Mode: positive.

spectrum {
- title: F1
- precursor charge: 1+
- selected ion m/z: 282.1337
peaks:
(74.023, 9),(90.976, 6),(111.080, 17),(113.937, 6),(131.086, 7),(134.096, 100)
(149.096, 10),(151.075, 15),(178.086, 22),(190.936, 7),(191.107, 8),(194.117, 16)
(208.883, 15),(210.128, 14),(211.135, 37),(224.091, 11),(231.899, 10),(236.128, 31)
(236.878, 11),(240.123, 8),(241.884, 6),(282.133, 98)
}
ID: C14H20NO5+; most likely C14H19NO5 as [M+H]+. No structure assigned. Likely class: Carboxylic acids and derivatives. Confidence 0.94. Eluted at 122 s.
Annotated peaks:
- 74.023 = C2H4NO2+
- 111.080 = C7H11O+
- 131.086 = C10H11+
- 134.096 = C9H12N+
- 149.096 = C10H13O+
- 151.075 = C9H11O2+
- 178.086 = C10H12NO2+
- 191.107 = C12H15O2+ (C2H5NO3 lost)
- 194.117 = C11H16NO2+ (C3H4O3 lost)
- 224.091 = C11H14NO4+ (C3H6O lost)
- 236.128 = C13H18NO3+ (CH2O2 lost)
- 240.123 = C12H18NO4+ (C2H2O lost)
- 282.133 = precursor

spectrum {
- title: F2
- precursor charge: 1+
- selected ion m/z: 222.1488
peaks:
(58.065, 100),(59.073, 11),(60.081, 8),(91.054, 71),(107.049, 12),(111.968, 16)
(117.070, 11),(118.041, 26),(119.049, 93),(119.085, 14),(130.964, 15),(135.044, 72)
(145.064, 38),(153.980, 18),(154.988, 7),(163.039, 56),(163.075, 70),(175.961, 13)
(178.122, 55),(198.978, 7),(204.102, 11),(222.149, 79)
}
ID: Ion formula C13H20NO2+; adduct and structure open. Confidence 1.00. Eluted at 128 s.
Annotated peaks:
- 58.065 = C3H8N+
- 60.081 = C3H10N+
- 91.054 = C7H7+
- 107.049 = C7H7O+
- 117.070 = C9H9+
- 118.041 = C8H6O+•
- 119.049 = C8H7O+
- 119.085 = C9H11+
- 135.044 = C8H7O2+ (C5H13N lost)
- 145.064 = C10H9O+ (C3H11NO lost)
- 163.075 = C10H11O2+ (C3H9N lost)
- 178.122 = C11H16NO+ (C2H4O lost)
- 222.149 = precursor

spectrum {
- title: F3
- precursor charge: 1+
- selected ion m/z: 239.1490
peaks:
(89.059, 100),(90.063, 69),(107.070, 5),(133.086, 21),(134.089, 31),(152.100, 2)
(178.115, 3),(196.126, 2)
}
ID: C10H23O6+; most likely C10H22O6 as [M+H]+. No structure assigned. Confidence 0.95. Eluted at 139 s.
Chance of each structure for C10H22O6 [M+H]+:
- pentaethylene glycol, OCCOCCOCCOCCOCCO, p=39%
- none of these, p=61%
Annotated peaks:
- 89.059 = C4H9O2+
- 107.070 = C4H11O3+
- 133.086 = C6H13O3+

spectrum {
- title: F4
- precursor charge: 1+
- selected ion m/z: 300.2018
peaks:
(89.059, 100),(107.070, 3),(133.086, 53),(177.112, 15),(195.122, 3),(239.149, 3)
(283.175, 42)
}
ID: Best structure, with high confidence: Hexaethylene glycol, OCCOCCOCCOCCOCCOCCO (C12H26O7, [M+NH4]+). Likely class: Organooxygen compounds. Confidence 0.95. Eluted at 160 s.
Chance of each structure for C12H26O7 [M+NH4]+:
- Hexaethylene glycol, OCCOCCOCCOCCOCCOCCO, p=95%
- none of these, p=5%
Annotated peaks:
- 89.059 = C4H9O2+ (*CCOCCO)
- 133.086 = C6H13O3+ (*CCOCCOCCO)
- 283.175 = C12H27O7+ (NH3 lost)

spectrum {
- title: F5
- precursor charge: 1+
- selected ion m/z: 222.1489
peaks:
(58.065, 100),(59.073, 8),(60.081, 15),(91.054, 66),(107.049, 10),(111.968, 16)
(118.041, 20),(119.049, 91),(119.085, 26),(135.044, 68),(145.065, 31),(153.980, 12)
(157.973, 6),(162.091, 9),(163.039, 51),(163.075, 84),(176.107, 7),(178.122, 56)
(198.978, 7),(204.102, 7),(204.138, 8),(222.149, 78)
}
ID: Ion formula C13H20NO2+; adduct and structure open. Confidence 1.00. Eluted at 165 s.
Annotated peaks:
- 58.065 = C3H8N+
- 60.081 = C3H10N+
- 91.054 = C7H7+
- 107.049 = C7H7O+
- 118.041 = C8H6O+•
- 119.049 = C8H7O+
- 119.085 = C9H11+
- 135.044 = C8H7O2+ (C5H13N lost)
- 145.065 = C10H9O+ (C3H11NO lost)
- 162.091 = C10H12NO+ (C3H8O lost)
- 163.075 = C10H11O2+ (C3H9N lost)
- 176.107 = C11H14NO+ (C2H6O lost)
- 178.122 = C11H16NO+ (C2H4O lost)
- 204.138 = C13H18NO+ (H2O lost)
- 222.149 = precursor

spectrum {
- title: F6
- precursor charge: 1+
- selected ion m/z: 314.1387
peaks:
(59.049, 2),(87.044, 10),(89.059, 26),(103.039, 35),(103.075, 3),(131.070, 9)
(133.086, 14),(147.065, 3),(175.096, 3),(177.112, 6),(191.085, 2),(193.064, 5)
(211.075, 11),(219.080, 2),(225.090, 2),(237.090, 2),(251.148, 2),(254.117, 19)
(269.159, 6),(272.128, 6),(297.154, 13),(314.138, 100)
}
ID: C18H20NO4+; most likely C18H19NO4 as [M+H]+. No structure assigned. Confidence 0.99. Eluted at 168 s.
Annotated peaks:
- 59.049 = C3H7O+
- 87.044 = C4H7O2+
- 103.039 = C4H7O3+
- 103.075 = C5H11O2+
- 131.070 = C6H11O3+
- 147.065 = C6H11O4+
- 175.096 = C8H15O4+
- 191.085 = C15H11+
- 193.064 = C14H9O+
- 211.075 = C14H11O2+
- 219.080 = C16H11O+ (C2H9NO3 lost)
- 225.090 = C15H13O2+ (C3H7NO2 lost)
- 237.090 = C16H13O2+ (C2H7NO2 lost)
- 254.117 = C16H16NO2+ (C2H4O2 lost)
- 272.128 = C16H18NO3+ (C2H2O lost)
- 314.138 = precursor

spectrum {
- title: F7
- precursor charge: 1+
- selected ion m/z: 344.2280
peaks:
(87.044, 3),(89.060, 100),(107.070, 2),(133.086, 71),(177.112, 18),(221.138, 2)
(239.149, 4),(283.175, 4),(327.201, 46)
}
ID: Best structure, with high confidence: heptaethylene glycol, OCCOCCOCCOCCOCCOCCOCCO (C14H30O8, [M+NH4]+). Likely class: Organooxygen compounds. Confidence 0.96. Eluted at 178 s.
Chance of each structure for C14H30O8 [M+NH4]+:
- heptaethylene glycol, OCCOCCOCCOCCOCCOCCOCCO, p=96%
- none of these, p=4%
Annotated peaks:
- 89.060 = C4H9O2+ (*CCOCCO)
- 133.086 = C6H13O3+ (*CCOCCOCCO)
- 177.112 = C8H17O4+ (*CCOCCOCCOCCO)
- 327.201 = C14H31O8+ (NH3 lost)

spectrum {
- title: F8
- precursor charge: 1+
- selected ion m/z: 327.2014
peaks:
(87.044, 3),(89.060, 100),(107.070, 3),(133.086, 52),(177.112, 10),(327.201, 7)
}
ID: Ion formula C14H31O8+; adduct and structure open. Likely class: Organooxygen compounds. Confidence 1.00. Co-elutes with F7, which gives this ion as a fragment: possibly formed in the source. Eluted at 179 s.
Annotated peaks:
- 89.060 = C4H9O2+
- 133.086 = C6H13O3+
- 177.112 = C8H17O4+
- 327.201 = precursor

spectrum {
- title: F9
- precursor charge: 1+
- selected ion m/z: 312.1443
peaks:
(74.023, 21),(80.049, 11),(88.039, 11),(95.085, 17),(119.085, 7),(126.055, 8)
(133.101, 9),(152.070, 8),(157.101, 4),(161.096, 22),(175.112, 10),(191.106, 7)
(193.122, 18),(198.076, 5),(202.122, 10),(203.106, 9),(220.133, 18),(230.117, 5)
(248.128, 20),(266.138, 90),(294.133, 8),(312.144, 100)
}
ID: 3-Pyrrolidineacetic acid, 2-carboxy-4-[(1Z,3E,5R)-5-carboxy-1-methyl-1,3-hexadien-1-yl]-, (2S,3S,4S)-, C15H21NO6, [M+H]+, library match (level 2). SMILES CC(=CC=CC(C)C(=O)O)C1CNC(C(=O)O)C1CC(=O)O A positional isomer or stereoisomer could give the same spectrum. Compound class: Organic acids and derivatives / Carboxylic acids and derivatives. Eluted at 184 s.
Annotated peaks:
- 80.049 = C5H6N+
- 88.039 = C3H6NO2+
- 95.085 = C7H11+
- 119.085 = C9H11+
- 126.055 = C6H8NO2+
- 133.101 = C10H13+
- 152.070 = C8H10NO2+
- 157.101 = C12H13+
- 161.096 = C11H13O+
- 175.112 = C12H15O+
- 191.106 = C12H15O2+
- 193.122 = C12H17O2+
- 198.076 = C9H12NO4+
- 202.122 = C13H16NO+
- 203.106 = C13H15O2+
- 220.133 = C13H18NO2+ (C2H4O4 lost)
- 230.117 = C14H16NO2+ (CH6O4 lost)
- 248.128 = C14H18NO3+ (CH2O2 + H2O lost)
- 266.138 = C14H20NO4+ (CH2O2 lost)
- 294.133 = C15H20NO5+ (H2O lost)
- 312.144 = precursor

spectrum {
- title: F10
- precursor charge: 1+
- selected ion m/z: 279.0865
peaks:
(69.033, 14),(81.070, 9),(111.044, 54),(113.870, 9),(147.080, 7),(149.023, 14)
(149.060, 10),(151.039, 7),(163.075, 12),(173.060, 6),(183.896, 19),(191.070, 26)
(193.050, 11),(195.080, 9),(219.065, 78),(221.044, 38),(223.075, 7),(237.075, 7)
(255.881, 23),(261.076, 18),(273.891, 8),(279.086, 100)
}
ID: C14H15O6+; most likely C14H14O6 as [M+H]+. No structure assigned. Confidence 0.90. Eluted at 190 s.
Annotated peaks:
- 69.033 = C4H5O+
- 81.070 = C6H9+
- 111.044 = C6H7O2+
- 147.080 = C10H11O+
- 149.023 = C8H5O3+
- 149.060 = C9H9O2+
- 151.039 = C8H7O3+
- 163.075 = C10H11O2+
- 173.060 = C11H9O2+
- 191.070 = C11H11O3+ (C3H4O3 lost)
- 193.050 = C10H9O4+ (C4H6O2 lost)
- 219.065 = C12H11O4+ (C2H4O2 lost)
- 221.044 = C11H9O5+ (C3H6O lost)
- 237.075 = C12H13O5+ (C2H2O lost)
- 261.076 = C14H13O5+ (H2O lost)
- 279.086 = precursor

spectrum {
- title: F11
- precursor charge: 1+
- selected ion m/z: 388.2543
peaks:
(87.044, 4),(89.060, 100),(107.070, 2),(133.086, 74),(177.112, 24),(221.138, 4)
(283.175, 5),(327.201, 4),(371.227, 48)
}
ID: Best structure, with high confidence: Octaethylene glycol, OCCOCCOCCOCCOCCOCCOCCOCCO (C16H34O9, [M+NH4]+). Likely class: Organooxygen compounds. Confidence 0.92. Eluted at 195 s.
Chance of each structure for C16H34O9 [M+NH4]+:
- Octaethylene glycol, OCCOCCOCCOCCOCCOCCOCCOCCO, p=92%
- none of these, p=8%
Annotated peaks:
- 89.060 = C4H9O2+ (*CCOCCO)
- 133.086 = C6H13O3+ (*CCOCCOCCO)
- 177.112 = C8H17O4+ (*CCOCCOCCOCCO)
- 283.175 = C12H27O7+ (*OCCOCCOCCOCCOCCOCCO)
- 371.227 = C16H35O9+ (NH3 lost)

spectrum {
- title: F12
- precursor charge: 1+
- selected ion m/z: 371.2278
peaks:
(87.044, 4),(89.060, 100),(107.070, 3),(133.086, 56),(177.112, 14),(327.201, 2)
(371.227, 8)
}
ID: Ion formula C16H35O9+; adduct and structure open. Likely class: Organooxygen compounds. Confidence 0.99. Eluted at 195 s.
Annotated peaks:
- 89.060 = C4H9O2+
- 133.086 = C6H13O3+
- 177.112 = C8H17O4+
- 371.227 = precursor

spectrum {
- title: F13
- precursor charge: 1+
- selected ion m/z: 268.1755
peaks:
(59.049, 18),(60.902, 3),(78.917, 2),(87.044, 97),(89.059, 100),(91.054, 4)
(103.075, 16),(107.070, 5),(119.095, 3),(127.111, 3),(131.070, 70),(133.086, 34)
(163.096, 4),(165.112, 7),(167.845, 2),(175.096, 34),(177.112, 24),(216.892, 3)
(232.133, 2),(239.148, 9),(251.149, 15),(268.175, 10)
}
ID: C11H26NO6+; most likely C11H22O6 as [M+NH4]+. No structure assigned. Confidence 0.95. Eluted at 203 s.
Chance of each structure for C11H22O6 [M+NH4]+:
- COCCOCCOCCOCCOCC=O, p=22%
- methyl 3-[2-[2-(2-methoxyethoxy)ethoxy]ethoxy]propanoate, COCCOCCOCCOCCC(=O)OC, p=14%
- none of these, p=64%
Annotated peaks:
- 59.049 = C3H7O+
- 87.044 = C4H7O2+
- 89.059 = C4H9O2+
- 91.054 = C7H7+
- 103.075 = C5H11O2+
- 107.070 = C4H11O3+
- 131.070 = C6H11O3+
- 133.086 = C6H13O3+
- 165.112 = C7H17O4+
- 175.096 = C8H15O4+ (C3H11NO2 lost)
- 177.112 = C8H17O4+ (C3H9NO2 lost)
- 239.148 = C10H23O6+ (CH3N lost)
- 251.149 = C11H23O6+ (NH3 lost)
- 268.175 = precursor

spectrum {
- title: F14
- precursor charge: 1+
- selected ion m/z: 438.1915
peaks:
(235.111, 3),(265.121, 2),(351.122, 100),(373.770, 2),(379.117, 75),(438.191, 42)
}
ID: Formula C25H27NO6 ([M+H]+), rings plus double bonds: 13. No structure assigned. Eluted at 212 s.
Annotated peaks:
- 351.122 = C21H19O5+ (C4H9NO lost)
- 379.117 = C22H19O6+ (C3H9N lost)
- 438.191 = precursor

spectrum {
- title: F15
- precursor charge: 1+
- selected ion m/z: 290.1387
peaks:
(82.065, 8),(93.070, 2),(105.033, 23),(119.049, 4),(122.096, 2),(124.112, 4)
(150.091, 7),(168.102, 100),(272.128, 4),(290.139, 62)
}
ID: C16H19NO4, seen as [M+H]+. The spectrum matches Benzoylecgonine, CN1C2CCC1C(C(=O)O)C(OC(=O)c1ccccc1)C2 (MSI level 2). Class: Benzene and substituted derivatives. Eluted at 219 s.
Annotated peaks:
- 82.065 = C5H8N+
- 93.070 = C7H9+
- 105.033 = C7H5O+ benzoyl
- 119.049 = C8H7O+
- 122.096 = C8H12N+
- 124.112 = C8H14N+
- 150.091 = C9H12NO+
- 168.102 = C9H14NO2+ (*C1CC2CCC(C1C(=O)O)N2C)
- 272.128 = C16H18NO3+ (H2O lost)
- 290.139 = precursor

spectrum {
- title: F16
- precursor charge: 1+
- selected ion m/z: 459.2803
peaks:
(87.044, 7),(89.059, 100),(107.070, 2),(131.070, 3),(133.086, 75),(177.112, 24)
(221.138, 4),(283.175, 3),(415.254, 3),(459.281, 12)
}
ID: C20H42O11, [M+H]+: decaethylene glycol or an isomer (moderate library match). OCCOCCOCCOCCOCCOCCOCCOCCOCCOCCO. Eluted at 221 s.
Annotated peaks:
- 87.044 = C4H7O2+
- 89.059 = C4H9O2+
- 107.070 = C4H11O3+
- 131.070 = C6H11O3+
- 133.086 = C6H13O3+
- 177.112 = C8H17O4+
- 221.138 = C10H21O5+
- 283.175 = C12H27O7+
- 415.254 = C18H39O10+ (C2H4O lost)
- 459.281 = precursor

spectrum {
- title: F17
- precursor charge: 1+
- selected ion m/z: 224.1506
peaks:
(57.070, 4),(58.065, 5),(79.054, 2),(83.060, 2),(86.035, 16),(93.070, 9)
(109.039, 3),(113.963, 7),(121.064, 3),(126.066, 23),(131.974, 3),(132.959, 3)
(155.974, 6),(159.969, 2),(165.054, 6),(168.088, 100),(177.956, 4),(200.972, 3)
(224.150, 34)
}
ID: C10H18N5O+; most likely C10H17N5O as [M+H]+. No structure assigned. Confidence 0.96. Eluted at 227 s.
Chance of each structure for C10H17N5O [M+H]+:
- CC(C)(C)Nc1nc(NC2CC2)nc(=O)[nH]1, p=49%
- C=CCOc1nc(N)nc(NC(C)(C)C)n1 (in silico), p=4%
- none of these, p=47%
Annotated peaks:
- 58.065 = C3H8N+
- 93.070 = C7H9+
- 126.066 = C5H8N3O+ (C5H10N2 lost)
- 168.088 = C6H10N5O+ (C4H8 lost)
- 224.150 = precursor

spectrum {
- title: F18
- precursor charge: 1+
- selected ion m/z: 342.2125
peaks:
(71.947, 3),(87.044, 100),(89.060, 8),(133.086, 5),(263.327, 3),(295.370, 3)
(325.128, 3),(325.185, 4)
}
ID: C14H32NO8+; most likely C14H28O8 as [M+NH4]+. No structure assigned. Confidence 0.98. Eluted at 227 s.
Chance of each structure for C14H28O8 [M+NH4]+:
- formylmethyl hexaethylene glycol, O=CCOCCOCCOCCOCCOCCOCCO, p=10%
- CC(=O)OCCOCCOCCOCCOCCOCCO (in silico), p=3%
- none of these, p=87%
Annotated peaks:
- 87.044 = C4H7O2+
- 89.060 = C4H9O2+
- 133.086 = C6H13O3+

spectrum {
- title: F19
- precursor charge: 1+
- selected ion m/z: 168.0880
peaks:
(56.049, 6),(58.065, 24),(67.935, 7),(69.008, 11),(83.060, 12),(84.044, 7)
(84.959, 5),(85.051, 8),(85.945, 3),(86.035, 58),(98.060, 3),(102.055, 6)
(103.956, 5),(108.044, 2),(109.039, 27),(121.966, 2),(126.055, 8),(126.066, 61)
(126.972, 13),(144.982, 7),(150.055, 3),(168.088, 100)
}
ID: C6H10N5O+; most likely C6H9N5O as [M+H]+. No structure assigned. Likely class: Triazines. Confidence 0.94. Eluted at 228 s.
Chance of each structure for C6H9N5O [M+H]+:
- n-cyclopropylammeline, Nc1nc(O)nc(NC2CC2)n1, p=24%
- 6-amino-4-(prop-2-enylamino)-1H-1,3,5-triazin-2-one, C=CCNc1nc(N)[nH]c(=O)n1, p=6%
- none of these, p=70%
Annotated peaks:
- 56.049 = C3H6N+
- 58.065 = C3H8N+
- 69.008 = C2HN2O+ (C4H9N3 lost)
- 83.060 = C4H7N2+ (C2H3N3O lost)
- 84.044 = C4H6NO+ (C2H4N4 lost)
- 109.039 = C5H5N2O+ (CH5N3 lost)
- 126.066 = C5H8N3O+ (CH2N2 lost)
- 168.088 = precursor

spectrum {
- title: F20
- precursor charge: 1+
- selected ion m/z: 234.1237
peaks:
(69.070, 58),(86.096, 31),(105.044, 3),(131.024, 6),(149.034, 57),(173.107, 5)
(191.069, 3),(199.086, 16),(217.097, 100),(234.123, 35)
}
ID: Ion formula C12H16N3O2+; adduct and structure open. Confidence 1.00. Eluted at 230 s.
Annotated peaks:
- 69.070 = C5H9+
- 86.096 = C5H12N+
- 149.034 = C7H5N2O2+ (C5H11N lost)
- 173.107 = C11H13N2+ (CH3NO2 lost)
- 199.086 = C12H11N2O+ (H2O + NH3 lost)
- 217.097 = C12H13N2O2+ (NH3 lost)
- 234.123 = precursor

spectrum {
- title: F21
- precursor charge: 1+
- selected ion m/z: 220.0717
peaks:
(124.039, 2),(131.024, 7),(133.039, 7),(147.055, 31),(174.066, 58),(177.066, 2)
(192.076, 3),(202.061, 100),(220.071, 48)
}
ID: Ion formula C10H10N3O3+; adduct and structure open. Confidence 0.99. Eluted at 230 s.
Annotated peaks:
- 133.039 = C7H5N2O+ (C3H5NO2 lost)
- 147.055 = C8H7N2O+ (C2H3NO2 lost)
- 174.066 = C9H8N3O+ (CH2O2 lost)
- 202.061 = C10H8N3O2+ (H2O lost)
- 220.071 = precursor

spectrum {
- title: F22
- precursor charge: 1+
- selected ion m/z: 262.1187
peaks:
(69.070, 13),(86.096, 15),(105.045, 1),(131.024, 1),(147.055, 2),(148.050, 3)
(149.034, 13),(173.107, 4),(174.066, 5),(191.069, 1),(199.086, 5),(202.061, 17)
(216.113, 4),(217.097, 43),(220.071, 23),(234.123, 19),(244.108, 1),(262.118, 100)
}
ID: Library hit: Imazapyr; C13H15N3O3; [M+H]+; O=C1NC(c2ncccc2C(=O)O)=NC1(C)C(C)C. Eluted at 230 s.
Annotated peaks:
- 69.070 = C5H9+
- 86.096 = C5H12N+
- 105.045 = C6H5N2+
- 147.055 = C8H7N2O+
- 148.050 = C7H6N3O+
- 149.034 = C7H5N2O2+
- 173.107 = C11H13N2+ (C2H3NO3 lost)
- 174.066 = C9H8N3O+ (C4H8O2 lost)
- 199.086 = C12H11N2O+ (CH5NO2 lost)
- 202.061 = C10H8N3O2+ (C3H8O lost)
- 216.113 = C12H14N3O+ (CH2O2 lost)
- 217.097 = C12H13N2O2+ (CH3NO lost)
- 220.071 = C10H10N3O3+ (C3H6 lost)
- 234.123 = C12H16N3O2+ (CO lost)
- 244.108 = C13H14N3O2+ (H2O lost)
- 262.118 = precursor

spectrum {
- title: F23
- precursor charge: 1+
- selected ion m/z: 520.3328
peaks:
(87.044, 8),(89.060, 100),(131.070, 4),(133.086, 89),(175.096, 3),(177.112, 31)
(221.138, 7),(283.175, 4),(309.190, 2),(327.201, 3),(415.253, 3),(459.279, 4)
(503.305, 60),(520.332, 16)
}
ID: Formula C22H46O12, ion [M+NH4]+. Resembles undecaethylene glycol (O(CCOCCOCCOCCO)CCOCCOCCOCCOCCOCCOCCO) but not peak for peak; possibly an isomer. (Organooxygen compounds). Eluted at 231 s.
Annotated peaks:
- 87.044 = C4H7O2+
- 89.060 = C4H9O2+
- 131.070 = C6H11O3+
- 133.086 = C6H13O3+
- 175.096 = C8H15O4+
- 177.112 = C8H17O4+
- 221.138 = C10H21O5+
- 503.305 = C22H47O12+ (NH3 lost)
- 520.332 = precursor

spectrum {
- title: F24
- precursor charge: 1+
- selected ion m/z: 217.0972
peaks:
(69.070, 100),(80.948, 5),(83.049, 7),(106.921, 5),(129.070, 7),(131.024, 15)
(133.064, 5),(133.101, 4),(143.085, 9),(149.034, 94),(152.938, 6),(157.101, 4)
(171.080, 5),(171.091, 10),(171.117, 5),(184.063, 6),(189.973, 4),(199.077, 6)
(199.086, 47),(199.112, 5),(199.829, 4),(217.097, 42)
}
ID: Ion formula C12H13N2O2+; adduct and structure open. Confidence 0.98. Eluted at 231 s.
Annotated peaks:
- 69.070 = C5H9+
- 83.049 = C5H7O+
- 129.070 = C10H9+ (C2H4N2O2 lost)
- 133.064 = C9H9O+ (C3H4N2O lost)
- 133.101 = C10H13+ (C2N2O2 lost)
- 143.085 = C11H11+ (CH2N2O2 lost)
- 149.034 = C7H5N2O2+ (C5H8 lost)
- 171.091 = C11H11N2+ (CH2O2 lost)
- 199.086 = C12H11N2O+ (H2O lost)
- 217.097 = precursor

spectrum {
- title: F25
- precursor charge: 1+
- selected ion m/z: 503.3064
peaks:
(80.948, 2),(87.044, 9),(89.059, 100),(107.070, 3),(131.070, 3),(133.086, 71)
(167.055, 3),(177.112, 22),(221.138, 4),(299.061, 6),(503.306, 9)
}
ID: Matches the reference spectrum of undecaethylene glycol. Formula C22H46O12, ion [M+H]+, structure OCCOCCOCCOCCOCCOCCOCCOCCOCCOCCOCCO. Regioisomers cannot be ruled out by MS2. Compound class: Organic oxygen compounds > Organooxygen compounds. May be an in-source fragment of F23. Eluted at 232 s.
Annotated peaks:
- 87.044 = C4H7O2+
- 89.059 = C4H9O2+ (*CCOCCO)
- 107.070 = C4H11O3+ (*OCCOCCO)
- 131.070 = C6H11O3+
- 133.086 = C6H13O3+ (*CCOCCOCCO)
- 177.112 = C8H17O4+ (*CCOCCOCCOCCO)
- 221.138 = C10H21O5+ (*CCOCCOCCOCCOCCO)
- 503.306 = precursor

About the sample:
MS platform: Orbitrap Fusion Lumos
Run type: blank
Method: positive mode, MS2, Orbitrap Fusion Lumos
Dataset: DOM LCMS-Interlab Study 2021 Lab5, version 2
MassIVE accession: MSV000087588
